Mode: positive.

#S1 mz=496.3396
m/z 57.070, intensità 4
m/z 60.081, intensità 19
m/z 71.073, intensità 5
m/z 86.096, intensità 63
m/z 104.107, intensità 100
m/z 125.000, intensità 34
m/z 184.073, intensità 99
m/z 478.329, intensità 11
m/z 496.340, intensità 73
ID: [M+H]+ of LPC 16:0, C24H50NO7P (rule-based lipid annotation). Branching and the place of the chain on the backbone are not determined.
Peaks:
57.070 = C4H9+
60.081 = C3H10N+
86.096 = C5H12N+
104.107 = C5H14NO+
125.000 = C2H6O4P+
184.073 = C5H15NO4P+
478.329 = C24H49NO6P+ loss of H2O
496.340 = C24H51NO7P+ (precursor)

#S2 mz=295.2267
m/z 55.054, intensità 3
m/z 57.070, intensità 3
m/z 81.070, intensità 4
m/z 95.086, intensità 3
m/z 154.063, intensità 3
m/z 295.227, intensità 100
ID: Ion C18H31O3+, likely [M+H]+ of C18H30O3; structure open. Estimated probability 0.79.
Peaks:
55.054 = C4H7+
57.070 = C4H9+
81.070 = C6H9+
95.086 = C7H11+
154.063 = C8H10O3+•
295.227 = C18H31O3+ (precursor)

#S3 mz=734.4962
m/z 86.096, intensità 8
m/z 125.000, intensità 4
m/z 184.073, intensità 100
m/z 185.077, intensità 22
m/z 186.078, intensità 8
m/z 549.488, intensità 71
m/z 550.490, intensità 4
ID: [M+H]+ of PS 32:1, C38H72NO10P (rule-based lipid annotation). Sum composition; the individual chains are not resolved.
Peaks:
549.488 = C35H65O4+

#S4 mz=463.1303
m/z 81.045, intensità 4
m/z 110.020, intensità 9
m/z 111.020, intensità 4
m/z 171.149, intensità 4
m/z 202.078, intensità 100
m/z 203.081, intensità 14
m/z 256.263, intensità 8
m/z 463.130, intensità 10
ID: Best formula C18H19FN8O4S as [M+H]+; not identified further.

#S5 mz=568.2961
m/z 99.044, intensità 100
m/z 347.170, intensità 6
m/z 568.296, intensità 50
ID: Ion C25H46NO13+, likely [M+NH4]+ of C25H42O13; structure open. Estimated probability 0.86.
Peaks:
99.044 = C5H7O2+
347.170 = C16H27O8+
568.296 = C25H46NO13+ (precursor)

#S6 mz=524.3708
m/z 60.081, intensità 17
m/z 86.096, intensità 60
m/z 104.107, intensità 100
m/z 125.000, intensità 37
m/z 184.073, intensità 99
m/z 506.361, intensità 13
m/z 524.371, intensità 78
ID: LPC 18:0, C26H54NO7P, [M+H]+; lysophosphatidylcholine by its class-specific fragments. Branching and the place of the chain on the backbone are not determined.
Peaks:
60.081 = C3H10N+
86.096 = C5H12N+
104.107 = C5H14NO+
125.000 = C2H6O4P+
184.073 = C5H15NO4P+
506.361 = C26H53NO6P+ loss of H2O
524.371 = C26H55NO7P+ (precursor)

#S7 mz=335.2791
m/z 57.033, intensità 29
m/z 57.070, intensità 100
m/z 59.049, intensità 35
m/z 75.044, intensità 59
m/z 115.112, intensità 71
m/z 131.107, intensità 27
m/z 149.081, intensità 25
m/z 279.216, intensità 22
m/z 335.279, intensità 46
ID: Ion C18H39O5+, likely [M+H]+ of C18H38O5; structure open. Estimated probability 0.94.
Peaks:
57.033 = C3H5O+
57.070 = C4H9+
59.049 = C3H7O+
75.044 = C3H7O2+
115.112 = C7H15O+
131.107 = C7H15O2+
149.081 = C6H13O4+
279.216 = C14H31O5+ loss of C4H8
335.279 = C18H39O5+ (precursor)

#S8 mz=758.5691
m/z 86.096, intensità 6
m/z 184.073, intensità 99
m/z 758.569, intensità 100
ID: [M+H]+ of PC 34:2, C42H80NO8P. Estimated probability 0.99.
Peaks:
86.096 = C5H12N+
184.073 = C5H15NO4P+
758.569 = C42H81NO8P+ (precursor)

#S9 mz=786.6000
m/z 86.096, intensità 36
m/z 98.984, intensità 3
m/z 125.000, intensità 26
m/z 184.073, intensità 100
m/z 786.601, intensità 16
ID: Composition C44H85NO8P+; not identified further. Likely class: Glycerophospholipids. Estimated probability 1.00.
Peaks:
86.096 = C5H12N+
125.000 = C2H6O4P+
184.073 = C5H15NO4P+
786.601 = C44H85NO8P+ (precursor)

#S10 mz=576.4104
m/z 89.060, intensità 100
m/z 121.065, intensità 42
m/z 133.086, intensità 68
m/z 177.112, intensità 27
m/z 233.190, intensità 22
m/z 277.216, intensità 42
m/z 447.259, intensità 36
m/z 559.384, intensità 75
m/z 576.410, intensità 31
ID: Composition C30H58NO9+; not identified further. Estimated probability 1.00.
Peaks:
89.060 = C4H9O2+
121.065 = C8H9O+
133.086 = C6H13O3+
177.112 = C8H17O4+
233.190 = C16H25O+
277.216 = C18H29O2+
447.259 = C22H39O9+
559.384 = C30H55O9+ loss of NH3
576.410 = C30H58NO9+ (precursor)

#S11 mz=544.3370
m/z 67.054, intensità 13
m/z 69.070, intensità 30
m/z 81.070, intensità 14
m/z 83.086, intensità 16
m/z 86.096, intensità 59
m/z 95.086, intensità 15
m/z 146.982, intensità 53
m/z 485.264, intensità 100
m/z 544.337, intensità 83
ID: Ion C26H52NNaO7P+, likely [M+Na]+ of C26H52NO7P; structure open. Likely class: Glycerophospholipids. Estimated probability 0.99.
Peaks:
67.054 = C5H7+
69.070 = C5H9+
81.070 = C6H9+
83.086 = C6H11+
86.096 = C5H12N+
95.086 = C7H11+
146.982 = C2H5NaO4P+
485.264 = C23H43NaO7P+ loss of C3H9N
544.337 = C26H52NNaO7P+ (precursor)

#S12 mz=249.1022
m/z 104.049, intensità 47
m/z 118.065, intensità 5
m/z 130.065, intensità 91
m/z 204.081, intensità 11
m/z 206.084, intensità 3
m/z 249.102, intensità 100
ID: Composition C16H13N2O+; not identified further. Estimated probability 0.99.
Peaks:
104.049 = C7H6N+
118.065 = C8H8N+
130.065 = C9H8N+
204.081 = C15H10N+ loss of CH3NO
249.102 = C16H13N2O+ (precursor)

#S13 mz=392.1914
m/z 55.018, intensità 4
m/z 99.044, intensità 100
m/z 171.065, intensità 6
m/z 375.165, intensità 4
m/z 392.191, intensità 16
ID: Ion C17H30NO9+, likely [M+NH4]+ of C17H26O9; structure open. Likely class: Carboxylic acids and derivatives. Estimated probability 0.95.
Peaks:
55.018 = C3H3O+
99.044 = C5H7O2+
171.065 = C8H11O4+
392.191 = C17H30NO9+ (precursor)
Structure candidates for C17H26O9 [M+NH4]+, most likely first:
C=CC(=O)OCCOCCOCCOCCOC(=O)CCOC(=O)C=C (in silico): 0.17
not listed: 0.83

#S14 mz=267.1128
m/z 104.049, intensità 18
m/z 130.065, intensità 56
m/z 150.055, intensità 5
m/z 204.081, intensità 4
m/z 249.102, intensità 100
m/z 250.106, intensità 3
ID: Ion C16H15N2O2+, likely [M+H]+ of C16H14N2O2; structure open. Estimated probability 0.99.
Peaks:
104.049 = C7H6N+
130.065 = C9H8N+
150.055 = C8H8NO2+
249.102 = C16H13N2O+ loss of H2O
Structure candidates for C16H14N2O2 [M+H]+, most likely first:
2-(1H-indol-3-ylmethylamino)benzoic acid, O=C(O)c1ccccc1NCc1c[nH]c2ccccc12: 0.14
not listed: 0.86

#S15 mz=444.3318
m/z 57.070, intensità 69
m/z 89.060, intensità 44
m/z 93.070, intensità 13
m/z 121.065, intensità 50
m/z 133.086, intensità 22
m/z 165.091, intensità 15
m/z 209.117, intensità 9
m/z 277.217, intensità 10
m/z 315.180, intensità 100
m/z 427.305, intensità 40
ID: Composition C24H46NO6+; not identified further. Likely class: Benzene and substituted derivatives. Estimated probability 1.00.
Peaks:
57.070 = C4H9+
93.070 = C7H9+
121.065 = C8H9O+
165.091 = C10H13O2+
209.117 = C12H17O3+
315.180 = C16H27O6+
427.305 = C24H43O6+ loss of NH3

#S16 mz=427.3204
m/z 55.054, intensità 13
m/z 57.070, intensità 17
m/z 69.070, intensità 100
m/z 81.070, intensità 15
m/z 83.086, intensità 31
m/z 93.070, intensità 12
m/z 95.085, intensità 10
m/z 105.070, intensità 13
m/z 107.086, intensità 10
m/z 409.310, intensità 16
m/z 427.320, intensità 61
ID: Composition C28H43O3+; not identified further. Likely class: Steroids and steroid derivatives. Estimated probability 1.00.
Peaks:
55.054 = C4H7+
57.070 = C4H9+
69.070 = C5H9+
81.070 = C6H9+
83.086 = C6H11+
93.070 = C7H9+
95.085 = C7H11+
105.070 = C8H9+
107.086 = C8H11+
409.310 = C28H41O2+ loss of H2O
427.320 = C28H43O3+ (precursor)

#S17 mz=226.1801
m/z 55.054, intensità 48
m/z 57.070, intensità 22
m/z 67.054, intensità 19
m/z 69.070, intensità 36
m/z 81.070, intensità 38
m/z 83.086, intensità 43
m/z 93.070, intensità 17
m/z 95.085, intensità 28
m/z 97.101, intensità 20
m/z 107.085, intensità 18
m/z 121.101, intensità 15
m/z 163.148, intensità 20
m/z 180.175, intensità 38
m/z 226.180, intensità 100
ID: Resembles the [M+H-H2O]+ spectrum of FA 13:1;O2 (m/z 227.1642); the precursor differs by +HN -O. Ion formula C13H24NO2+. Most simply O replaced by NH (such as acid to amide), position undetermined. The scaffold is a hypothesis.
Peaks:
55.054 = C4H7+
57.070 = C4H9+
67.054 = C5H7+
69.070 = C5H9+
81.070 = C6H9+
83.086 = C6H11+
93.070 = C7H9+
95.085 = C7H11+
97.101 = C7H13+
107.085 = C8H11+
121.101 = C9H13+
163.148 = C12H19+ loss of CH5NO2
180.175 = C12H22N+ loss of CH2O2
226.180 = C13H24NO2+ (precursor)

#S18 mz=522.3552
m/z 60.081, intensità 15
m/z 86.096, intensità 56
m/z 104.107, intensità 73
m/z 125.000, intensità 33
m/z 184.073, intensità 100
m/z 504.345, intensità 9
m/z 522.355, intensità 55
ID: LPC 18:1, C26H52NO7P, [M+H]+; lysophosphatidylcholine by its class-specific fragments.
Peaks:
60.081 = C3H10N+
86.096 = C5H12N+
104.107 = C5H14NO+
125.000 = C2H6O4P+
184.073 = C5H15NO4P+
504.345 = C26H51NO6P+ loss of H2O
522.355 = C26H53NO7P+ (precursor)

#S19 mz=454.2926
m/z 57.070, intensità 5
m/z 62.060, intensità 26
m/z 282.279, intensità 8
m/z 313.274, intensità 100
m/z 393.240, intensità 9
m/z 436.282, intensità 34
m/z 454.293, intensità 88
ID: [M+H]+ of LPE 16:0, C21H44NO7P (rule-based lipid annotation). The spectrum gives chain length, not branching or attachment site.
Peaks:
57.070 = C4H9+
62.060 = C2H8NO+
282.279 = C18H36NO+
313.274 = C19H37O3+
393.240 = C19H38O6P+ loss of C2H7NO
436.282 = C21H43NO6P+ loss of H2O
454.293 = C21H45NO7P+ (precursor)

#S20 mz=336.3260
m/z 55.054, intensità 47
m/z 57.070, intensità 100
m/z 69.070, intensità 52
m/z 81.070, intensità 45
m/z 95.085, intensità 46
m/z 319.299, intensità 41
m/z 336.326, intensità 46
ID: Composition C22H42NO+; not identified further. Estimated probability 0.99.
Peaks:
55.054 = C4H7+
57.070 = C4H9+
69.070 = C5H9+
81.070 = C6H9+
95.085 = C7H11+
319.299 = C22H39O+ loss of NH3
336.326 = C22H42NO+ (precursor)

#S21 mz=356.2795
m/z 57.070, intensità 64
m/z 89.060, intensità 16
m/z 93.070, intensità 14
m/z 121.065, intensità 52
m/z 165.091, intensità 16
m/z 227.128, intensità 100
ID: Composition C20H38NO4+; not identified further. Likely class: Benzene and substituted derivatives. Estimated probability 1.00.
Peaks:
57.070 = C4H9+
93.070 = C7H9+
121.065 = C8H9O+
165.091 = C10H13O2+
227.128 = C12H19O4+

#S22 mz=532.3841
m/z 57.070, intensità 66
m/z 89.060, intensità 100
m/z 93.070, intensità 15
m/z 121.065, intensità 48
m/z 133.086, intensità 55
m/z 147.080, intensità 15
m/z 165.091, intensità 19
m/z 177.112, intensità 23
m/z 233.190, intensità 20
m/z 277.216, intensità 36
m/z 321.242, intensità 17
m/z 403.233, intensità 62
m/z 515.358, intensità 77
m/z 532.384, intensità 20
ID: Composition C28H54NO8+; not identified further. Likely class: Benzene and substituted derivatives. Estimated probability 0.99.
Peaks:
57.070 = C4H9+
93.070 = C7H9+
121.065 = C8H9O+
147.080 = C10H11O+
165.091 = C10H13O2+
233.190 = C16H25O+
277.216 = C18H29O2+
403.233 = C20H35O8+
515.358 = C28H51O8+ loss of NH3
532.384 = C28H54NO8+ (precursor)

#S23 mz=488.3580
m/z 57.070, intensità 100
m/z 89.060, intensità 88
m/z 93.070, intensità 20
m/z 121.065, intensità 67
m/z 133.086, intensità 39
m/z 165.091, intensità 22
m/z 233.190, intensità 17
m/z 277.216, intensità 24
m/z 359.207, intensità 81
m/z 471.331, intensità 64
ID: Composition C26H50NO7+; not identified further. Likely class: Benzene and substituted derivatives. Estimated probability 1.00.
Peaks:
57.070 = C4H9+
93.070 = C7H9+
121.065 = C8H9O+
165.091 = C10H13O2+
233.190 = C16H25O+
359.207 = C18H31O7+
471.331 = C26H47O7+ loss of NH3

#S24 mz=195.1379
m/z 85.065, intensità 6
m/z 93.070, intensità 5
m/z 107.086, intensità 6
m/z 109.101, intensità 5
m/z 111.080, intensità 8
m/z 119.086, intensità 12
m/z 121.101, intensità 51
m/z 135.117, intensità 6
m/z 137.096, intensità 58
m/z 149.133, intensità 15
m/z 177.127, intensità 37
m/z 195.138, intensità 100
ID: Composition C12H19O2+; not identified further. Estimated probability 1.00.
Peaks:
85.065 = C5H9O+
93.070 = C7H9+
107.086 = C8H11+ loss of C4H8O2
109.101 = C8H13+ loss of C4H6O2
111.080 = C7H11O+ loss of C5H8O
119.086 = C9H11+ loss of C3H8O2
121.101 = C9H13+ loss of C3H6O2
135.117 = C10H15+ loss of C2H4O2
137.096 = C9H13O+ loss of C3H6O
149.133 = C11H17+ loss of CH2O2
177.127 = C12H17O+ loss of H2O
195.138 = C12H19O2+ (precursor)

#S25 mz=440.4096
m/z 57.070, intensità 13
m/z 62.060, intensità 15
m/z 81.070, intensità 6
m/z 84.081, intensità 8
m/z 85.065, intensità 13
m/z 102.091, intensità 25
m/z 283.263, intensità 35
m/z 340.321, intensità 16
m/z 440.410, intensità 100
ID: Ion C27H54NO3+, likely [M+H]+ of C27H53NO3; structure open. Likely class: Fatty Acyls. Estimated probability 0.96.
Peaks:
57.070 = C4H9+
62.060 = C2H8NO+
81.070 = C6H9+
84.081 = C5H10N+
85.065 = C5H9O+
102.091 = C5H12NO+
283.263 = C18H35O2+
340.321 = C21H42NO2+
440.410 = C27H54NO3+ (precursor)
Structure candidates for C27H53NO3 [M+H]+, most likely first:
CCCCCCCCCCCCCCCC(=O)OCCN1C(C)(C)CC(O)CC1(C)C (in silico): 0.20
not listed: 0.80

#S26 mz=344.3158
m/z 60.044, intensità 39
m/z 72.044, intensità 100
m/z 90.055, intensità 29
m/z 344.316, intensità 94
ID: Composition C20H42NO3+; not identified further. Estimated probability 0.98.
Peaks:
60.044 = C2H6NO+
72.044 = C3H6NO+
90.055 = C3H8NO2+
344.316 = C20H42NO3+ (precursor)

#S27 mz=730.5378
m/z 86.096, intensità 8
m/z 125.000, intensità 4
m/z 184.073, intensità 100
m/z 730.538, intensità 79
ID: Composition C40H77NO8P+; not identified further. Likely class: Glycerophospholipids. Estimated probability 1.00.
Peaks:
86.096 = C5H12N+
184.073 = C5H15NO4P+
730.538 = C40H77NO8P+ (precursor)

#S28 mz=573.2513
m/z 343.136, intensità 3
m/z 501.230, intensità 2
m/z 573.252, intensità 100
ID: Ion C25H42NaO13+, likely [M+Na]+ of C25H42O13; structure open. Estimated probability 0.92.
Peaks:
343.136 = C14H24NaO8+
501.230 = C22H38NaO11+ loss of C3H4O2
573.252 = C25H42NaO13+ (precursor)

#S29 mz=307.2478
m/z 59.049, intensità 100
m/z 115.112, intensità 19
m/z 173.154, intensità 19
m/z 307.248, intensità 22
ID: Ion C16H35O5+, likely [M+H]+ of C16H34O5; structure open. Likely class: Organooxygen compounds. Estimated probability 0.99.
Peaks:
59.049 = C3H7O+
115.112 = C7H15O+
173.154 = C10H21O2+
307.248 = C16H35O5+ (precursor)
Structure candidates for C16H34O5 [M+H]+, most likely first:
CCCCOCC(C)OCC(C)OCC(C)OCC(C)O: 0.30
3-[3-[3-(3-butoxypropoxy)propoxy]propoxy]propan-1-ol, CCCCOCCCOCCCOCCCOCCCO: 0.24
2-[2-[2-(2-butoxypropoxy)propoxy]propoxy]propan-1-ol, CCCCOC(C)COC(C)COC(C)COC(C)CO: 0.05
not listed: 0.41

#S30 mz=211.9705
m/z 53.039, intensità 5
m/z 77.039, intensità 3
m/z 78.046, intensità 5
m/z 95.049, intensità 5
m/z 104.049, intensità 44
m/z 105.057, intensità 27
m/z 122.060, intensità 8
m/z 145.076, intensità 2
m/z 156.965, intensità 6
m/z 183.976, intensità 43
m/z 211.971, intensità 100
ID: Composition C8H7BrNO+; not identified further. Estimated probability 0.99.
Peaks:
53.039 = C4H5+
77.039 = C6H5+
78.046 = C6H6+•
95.049 = C6H7O+
104.049 = C7H6N+
105.057 = C7H7N+•
156.965 = C6H6Br+ loss of C2HNO
183.976 = C7H7BrN+ loss of CO
211.971 = C8H7BrNO+ (precursor)

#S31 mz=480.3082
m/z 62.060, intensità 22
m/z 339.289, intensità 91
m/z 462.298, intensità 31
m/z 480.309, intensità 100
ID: Ion C23H47NO7P+, likely [M+H]+ of C23H46NO7P; structure open. Likely class: Glycerophospholipids. Estimated probability 0.98.
Peaks:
62.060 = C2H8NO+
339.289 = C21H39O3+
462.298 = C23H45NO6P+ loss of H2O
480.309 = C23H47NO7P+ (precursor)

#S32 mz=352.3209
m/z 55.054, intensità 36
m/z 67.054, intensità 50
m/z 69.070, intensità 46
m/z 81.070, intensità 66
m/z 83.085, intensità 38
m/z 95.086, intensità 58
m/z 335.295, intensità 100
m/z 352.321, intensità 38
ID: Composition C22H42NO2+; not identified further. Estimated probability 0.99.
Peaks:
55.054 = C4H7+
67.054 = C5H7+
69.070 = C5H9+
81.070 = C6H9+
83.085 = C6H11+
95.086 = C7H11+
335.295 = C22H39O2+ loss of NH3
352.321 = C22H42NO2+ (precursor)

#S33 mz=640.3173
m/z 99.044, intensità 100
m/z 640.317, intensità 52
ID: Ion C28H50NO15+, likely [M+NH4]+ of C28H46O15; structure open. Estimated probability 0.72.
Peaks:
99.044 = C5H7O2+
640.317 = C28H50NO15+ (precursor)
